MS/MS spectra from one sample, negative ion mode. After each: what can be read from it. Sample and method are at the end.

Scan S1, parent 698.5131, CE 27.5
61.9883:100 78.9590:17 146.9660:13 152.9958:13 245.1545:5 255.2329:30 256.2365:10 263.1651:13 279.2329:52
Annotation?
The ion is best explained as C39H73NO7P-.
Peaks:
- 78.9590 O3P-
- 245.1545 C16H21O2-
- 263.1651 C16H23O3-
- 279.2329 C18H31O2-

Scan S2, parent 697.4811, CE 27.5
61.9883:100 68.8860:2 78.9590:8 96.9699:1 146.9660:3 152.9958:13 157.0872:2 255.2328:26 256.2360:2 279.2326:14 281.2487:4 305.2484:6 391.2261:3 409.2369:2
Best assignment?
Fragments are those of a phosphatidic acid. Mass fits PA 36:3, C39H71O8P, as [M-H]-. Sum composition; the individual chains are not resolved.
Peaks:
- 78.9590 O3P-
- 279.2326 C18H31O2-
- 305.2484 C20H33O2-

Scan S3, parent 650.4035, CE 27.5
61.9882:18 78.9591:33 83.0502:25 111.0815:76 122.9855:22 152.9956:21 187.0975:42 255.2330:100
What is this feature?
The ion is C32H61NO10P-. Class: Glycerophospholipids. Estimated probability 0.99.
Peaks:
- 78.9591 O3P-
- 83.0502 C5H7O-
- 111.0815 C7H11O-
- 122.9855 C2H4O4P-
- 187.0975 C9H15O4-

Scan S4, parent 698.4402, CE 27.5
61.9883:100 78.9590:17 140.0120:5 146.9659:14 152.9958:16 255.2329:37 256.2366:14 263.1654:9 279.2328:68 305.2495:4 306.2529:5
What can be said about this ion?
Formula only (level 4): ion C37H65NO9P-; adduct uncertain.
Peaks:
- 78.9590 O3P-
- 140.0120 C2H7NO4P-
- 263.1654 C16H23O3-
- 279.2328 C18H31O2-

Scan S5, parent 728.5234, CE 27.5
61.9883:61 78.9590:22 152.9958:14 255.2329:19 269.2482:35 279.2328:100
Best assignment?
The ion is C40H75NO8P-. Class: Glycerophospholipids. Estimated probability 0.99.
Peaks:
- 78.9590 O3P-
- 269.2482 C17H33O2-
- 279.2328 C18H31O2-
